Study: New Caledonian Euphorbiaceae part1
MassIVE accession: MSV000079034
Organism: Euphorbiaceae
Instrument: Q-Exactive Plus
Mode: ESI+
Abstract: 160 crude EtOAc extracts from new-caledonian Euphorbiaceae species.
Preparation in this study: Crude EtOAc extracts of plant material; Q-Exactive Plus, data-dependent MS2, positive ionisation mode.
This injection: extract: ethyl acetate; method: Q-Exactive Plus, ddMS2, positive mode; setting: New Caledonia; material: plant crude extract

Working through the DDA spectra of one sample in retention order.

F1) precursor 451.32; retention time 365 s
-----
81.0705:23.8
93.0705:19.3
95.0861:37.8
105.0705:21.6
107.0861:36.0 C8H11+
109.1018:27.8
119.0859:41.9 C9H11+
121.1016:41.7
123.1172:19.6
131.0860:11.2 C10H11+
133.1015:34.0
135.1172:58.3
145.1012:19.3
147.1171:29.0
149.1329:22.7
157.1019:13.5 C12H13+
159.1170:26.3
161.1329:27.6
163.1483:16.6
171.1175:15.9 C13H15+
173.1328:37.1
175.1486:77.2
177.1646:10.7 C13H21+
185.1329:15.3 C14H17+
187.1485:33.2 C14H19+
189.1642:50.3 C14H21+
199.1488:21.5 C15H19+
201.1643:29.2 C15H21+
203.1434:14.4
213.1650:11.7 C16H21+
215.1432:16.5
217.1592:18.0 C15H21O+
229.1607:10.8
405.3170:29.3 C29H41O+ (loss of CH2O2)
433.3157:13.4
451.3225:100.0 precursor
-----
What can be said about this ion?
C30H42O3, [M+H]+: Dysolenticin B or an isomer (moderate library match). CC(C)=CC1C=C(C2CCC3(C)C4=CCC5C(C)(C)C(=O)CCC5(C)C4CCC23C)C(=O)O1. Compound class: Prenol lipids.

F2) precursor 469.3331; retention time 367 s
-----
95.0862:59.0 C7H11+
105.0705:7.8
107.0860:11.2 C8H11+
109.1017:11.8
119.0862:18.0 C9H11+
121.1018:13.7
133.1015:14.0
135.1173:11.0
147.1172:11.5
149.1324:7.6
161.1329:6.5
163.1489:8.1
173.1331:9.8
175.1485:25.6
177.1279:11.8
177.1639:7.9 C13H21+
187.1487:20.6
189.1643:61.8 C14H21+
191.1434:8.1
191.1799:12.8
199.1488:10.0
205.1593:22.4 C14H21O+
207.1752:10.8
215.1437:12.2
217.1592:32.8 C15H21O+
227.1794:6.3
233.1542:50.3 C15H21O2+
235.1698:17.0
253.1955:7.6
271.2065:16.0
317.2119:9.2 C20H29O3+ (loss of C10H16O)
405.3163:22.4 C29H41O+ (loss of CH2O2 + H2O)
423.3276:80.7 C29H43O2+ (loss of CH2O2)
424.3304:17.3
451.3220:18.8 C30H43O3+ (loss of H2O)
469.3326:100.0 precursor
-----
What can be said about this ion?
[M+H]+ of C30H44O4; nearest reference CC1(C(=O)O)CCC2(C)CCC3(C)C(=C2C1)CC(=O)C1C2(C)CCC(=O)C(C)(C)C2CCC13C, or a close isomer.

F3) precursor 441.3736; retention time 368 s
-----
69.0706:18.7 C5H9+
81.0706:47.4 C6H9+
83.0864:23.4 C6H11+
93.0706:28.2 C7H9+
95.0862:100.0 C7H11+
105.0706:23.2 C8H9+
107.0861:62.4 C8H11+
109.1017:78.5 C8H13+
119.0861:37.8 C9H11+
121.1016:64.6
123.1173:46.6
133.1016:47.8
135.1173:47.3
137.1329:28.2 C10H17+
145.1017:19.7
147.1174:36.0
149.1329:40.4
159.1173:29.1
161.1329:49.7
163.1484:20.9
173.1329:29.7
175.1488:39.7
177.1276:14.7
177.1644:24.3 C13H21+
179.1438:26.6
187.1485:29.1 C14H19+
189.1643:40.4 C14H21+
191.1800:21.4 C14H23+
201.1647:23.5 C15H21+
203.1435:18.0
203.1806:24.7 C15H23+
207.1747:16.2
215.1805:21.9 C16H23+
227.1797:14.8
229.1965:17.6
423.3237:20.9
-----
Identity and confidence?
C30H48O2, [M+H]+: 22-Hydoxy-2-hopen-1-one or an isomer (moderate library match). CC(C)(O)C1CCC2(C)C1CCC1(C)C2CCC2C3(C)C(=O)C=CC(C)(C)C3CCC21C Ambiguous: Soyaspongenol C (CC1(C)C=CC2(C)CCC3(C)C(=CCC4C5(C)CCC(O)C(C)(CO)C5CCC43C)C2C1) fits too.

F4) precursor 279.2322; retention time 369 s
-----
55.0187:4.5
55.0550:9.7 C4H7+
57.0707:6.9 C4H9+
67.0549:53.8 C5H7+
69.0706:11.8 C5H9+
79.0549:6.8 C6H7+
81.0705:64.1 C6H9+ (loss of C12H22O2)
83.0861:7.0 C6H11+ (loss of C12H20O2)
85.1018:8.9 C6H13+ (loss of C12H18O2)
93.0704:12.4 C7H9+ (loss of C11H22O2)
95.0861:100.0 C7H11+ (loss of C11H20O2)
97.1016:5.5 C7H13+ (loss of C11H18O2)
107.0860:8.1 C8H11+ (loss of C10H20O2)
109.1016:54.5 C8H13+ (loss of C10H18O2)
113.0965:5.6 C7H13O+ (loss of C11H18O)
121.1015:9.6
123.1171:14.7
125.0963:6.3
133.1015:6.6
135.1169:8.9
149.0235:5.9
149.1327:4.3
-----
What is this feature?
Lipid FA 18:2;O (C18H32O3, [M+H-H2O]+), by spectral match. The places of the oxygens and of any double bond are not determined.

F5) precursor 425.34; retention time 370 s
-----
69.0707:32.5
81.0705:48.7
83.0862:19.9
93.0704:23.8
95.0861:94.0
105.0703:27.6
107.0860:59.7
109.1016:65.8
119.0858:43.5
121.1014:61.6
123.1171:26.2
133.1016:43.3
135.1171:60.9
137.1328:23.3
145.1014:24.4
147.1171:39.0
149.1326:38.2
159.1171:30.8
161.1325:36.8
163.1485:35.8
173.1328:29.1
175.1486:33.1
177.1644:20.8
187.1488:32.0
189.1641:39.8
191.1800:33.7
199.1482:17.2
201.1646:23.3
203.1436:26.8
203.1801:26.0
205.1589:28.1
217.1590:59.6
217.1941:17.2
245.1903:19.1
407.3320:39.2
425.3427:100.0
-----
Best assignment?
Not annotated.

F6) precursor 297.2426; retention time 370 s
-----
55.0185:15.5 C3H3O+
55.0549:17.7 C4H7+
57.0706:33.8 C4H9+
60.0451:6.1
67.0549:72.8 C5H7+
69.0704:40.8 C5H9+
71.0862:7.8 C5H11+
79.0547:18.8 C6H7+
81.0704:99.7 C6H9+
83.0497:5.9 C5H7O+
83.0859:20.2 C6H11+
85.1017:13.2 C6H13+
91.0545:7.0 C7H7+
93.0702:33.3 C7H9+
95.0860:100.0 C7H11+
97.0651:13.4 C6H9O+
97.1015:27.5 C7H13+
107.0858:36.3 C8H11+ (loss of C10H22O3)
109.1016:68.0 C8H13+ (loss of C10H20O3)
119.0856:11.7 C9H11+ (loss of C9H22O3)
121.1014:39.7
123.1167:25.7
125.0962:47.9 C8H13O+ (loss of C10H20O2)
133.1014:5.7
135.1168:30.1
145.1009:13.2
147.1164:6.4
149.1323:6.2
159.1170:12.3
163.1482:7.7
171.1169:6.0
173.1326:7.1
175.1486:12.5
177.1634:6.0
187.1482:7.3
239.0697:15.9
-----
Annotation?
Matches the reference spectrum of FA 18:2;O: C18H32O3, ion [M+H]+. The places of the oxygens and of any double bond are not determined. Class: fatty acid.

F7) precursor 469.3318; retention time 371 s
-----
63.9356:10.4
63.9394:13.4
95.0858:67.8 C7H11+
105.0701:11.9
107.0858:12.1 C8H11+
109.1014:11.6
119.0857:23.5 C9H11+
121.1012:19.9
133.1011:16.1
135.1168:12.8
145.1010:8.2
147.1163:14.5
161.1320:10.8
163.1120:8.6
173.1320:13.8
175.1480:27.9
177.1637:11.7 C13H21+
187.1480:20.5
189.1636:75.5 C14H21+
191.1426:9.1
191.1794:9.9
199.1476:10.2
205.1590:20.0 C14H21O+
207.1746:8.9
215.1422:14.9
217.1587:41.6 C15H21O+
233.1532:50.4 C15H21O2+
235.1685:17.6
253.1951:8.9
271.2052:21.0
317.2094:11.0
405.3142:23.7 C29H41O+ (loss of CH2O2 + H2O)
423.3262:96.3 C29H43O2+ (loss of CH2O2)
424.3282:20.9
451.3215:17.1 C30H43O3+ (loss of H2O)
469.3306:100.0 precursor
-----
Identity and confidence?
C30H44O4, [M+H]+: C12CCC3(C)C(C(=O)CC4=C5CC(C)(C(=O)O)CCC5(C)CCC43C)C1(C)CCC(=O)C2(C)C or an isomer (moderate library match).

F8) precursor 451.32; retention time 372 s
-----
69.0706:21.8 C5H9+
81.0705:43.4 C6H9+
93.0706:25.2 C7H9+
95.0861:100.0 C7H11+
105.0704:45.3 C8H9+
107.0860:72.4 C8H11+
109.1016:64.8 C8H13+
119.0859:69.9 C9H11+
121.1015:66.9
123.1172:24.0
133.1014:83.5
135.1171:49.5
145.1016:41.6
147.1171:48.1
149.1327:43.4
157.1014:22.2 C12H13+
159.1170:43.6
161.1325:42.2
163.1482:47.5
171.1169:32.3 C13H15+
173.1329:49.8
175.1485:82.3
177.1647:23.0 C13H21+
185.1331:26.5 C14H17+
187.1487:53.1 C14H19+
189.1638:52.7 C14H21+
199.1483:31.2 C15H19+
201.1640:34.5 C15H21+
203.1797:19.7 C15H23+
213.1632:28.3 C16H21+
215.1426:28.1 C15H19O+
217.1591:32.6 C15H21O+
253.1948:21.8 C19H25+ (loss of C11H18O3)
405.3161:90.1 C29H41O+ (loss of CH2O2)
423.3257:20.2 C29H43O2+ (loss of CO)
433.3115:30.6 C30H41O2+ (loss of H2O)
-----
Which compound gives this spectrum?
Formula only (level 4): C30H42O3, [M+H]+. Co-elutes with F7, which gives this ion as a fragment: possibly formed in the source.

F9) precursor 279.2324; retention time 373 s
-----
55.0550:9.7 C4H7+
57.0707:36.9 C4H9+
63.9055:10.0
67.0549:86.6 C5H7+
69.0706:14.7 C5H9+
79.0548:6.2 C6H7+
81.0705:100.0 C6H9+ (loss of C12H22O2)
83.0861:10.1 C6H11+ (loss of C12H20O2)
93.0703:12.1 C7H9+ (loss of C11H22O2)
95.0860:86.4 C7H11+ (loss of C11H20O2)
97.1017:5.9 C7H13+ (loss of C11H18O2)
107.0860:14.5 C8H11+ (loss of C10H20O2)
109.1016:69.8 C8H13+ (loss of C10H18O2)
119.0860:5.3 C9H11+ (loss of C9H20O2)
121.1016:12.5
123.1171:23.0
127.1120:7.7
131.0858:4.5 C10H11+ (loss of C8H20O2)
133.1012:5.3
135.1172:13.3
137.1327:6.2 C10H17+ (loss of C8H14O2)
149.0235:6.1
149.1326:5.1
169.1225:33.5
279.2341:8.0 precursor
-----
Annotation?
[M+H-H2O]+ of FA 18:2;O, C18H32O3; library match, given at the level the spectrum supports. Belongs to fatty acid.

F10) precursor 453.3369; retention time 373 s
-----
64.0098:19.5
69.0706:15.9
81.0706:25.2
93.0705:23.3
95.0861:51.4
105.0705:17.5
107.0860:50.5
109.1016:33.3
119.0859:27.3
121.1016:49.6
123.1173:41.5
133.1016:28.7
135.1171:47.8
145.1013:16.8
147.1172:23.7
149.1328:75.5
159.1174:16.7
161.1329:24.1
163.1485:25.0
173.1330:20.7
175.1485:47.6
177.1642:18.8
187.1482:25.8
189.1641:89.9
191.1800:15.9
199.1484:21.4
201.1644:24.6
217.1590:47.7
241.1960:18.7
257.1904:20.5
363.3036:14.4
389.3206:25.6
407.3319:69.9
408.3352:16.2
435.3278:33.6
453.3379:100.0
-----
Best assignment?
Unassigned.

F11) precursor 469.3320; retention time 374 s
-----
63.9312:55.8
81.0705:28.6 C6H9+
83.0862:15.4
93.0705:19.6 C7H9+
95.0862:100.0 C7H11+
105.0705:17.1 C8H9+
107.0860:43.5 C8H11+
109.1016:49.9 C8H13+
119.0858:39.0 C9H11+
121.1017:71.8
123.1172:21.0
133.1015:42.9
135.1172:40.4
137.1328:21.3
145.1013:22.6
147.1170:36.4
149.1323:30.4
159.1171:21.8
161.1331:21.5
173.1335:24.1
175.1485:50.9
177.1641:40.6 C13H21+
187.1485:38.2 C14H19+
189.1642:90.2 C14H21+
191.1795:20.6
199.1487:25.7 C15H19+
205.1596:25.8
215.1436:15.0 C15H19O+
217.1589:44.0 C15H21O+
233.1541:59.1
235.1694:15.4
405.3148:30.2
423.3271:96.1 C29H43O2+ (loss of CH2O2)
424.3287:16.8
451.3214:20.0 C30H43O3+ (loss of H2O)
469.3331:99.2 precursor
-----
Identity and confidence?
Level 3: C30H44O4 | [M+H]+ | C12C(=O)CC3=C4CC(C)(C(=O)O)CCC4(C)CCC3(C)C1(C)CCC1C(C)(C)C(=O)CCC12C or isomer

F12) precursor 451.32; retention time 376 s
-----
81.0705:51.7
93.0704:29.2
95.0860:90.3
105.0702:35.0
107.0860:70.1 C8H11+
109.1016:52.1
119.0858:50.3 C9H11+
121.1015:63.1
123.1172:26.2
133.1014:61.1
135.1171:64.7
145.1013:38.9
147.1170:48.1
149.1327:82.8
159.1172:43.1
161.1328:37.4
163.1483:100.0
171.1167:23.2 C13H15+
173.1326:45.9
175.1485:65.1
177.1638:28.9 C13H21+
185.1333:26.7 C14H17+
187.1485:58.5 C14H19+
189.1638:57.2 C14H21+
199.1488:25.9 C15H19+
201.1640:43.5 C15H21+
203.1796:34.9 C15H23+
213.1636:27.6 C16H21+
215.1793:28.8 C16H23+
217.1587:47.0 C15H21O+
227.1791:23.8 C17H23+
241.1951:39.0 C18H25+
255.2115:37.7
405.3164:35.1 C29H41O+ (loss of CH2O2)
433.3100:30.1 C30H41O2+ (loss of H2O)
451.3239:55.6 precursor
-----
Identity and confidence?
Level 3: C30H42O3 | [M+H]+ | Dysolenticin B or isomer | C12(C)CCC(C3=CC(C=C(C)C)OC3=O)C1(C)CCC1C2=CCC2C(C)(C)C(=O)CCC12C May be an in-source fragment of F11.
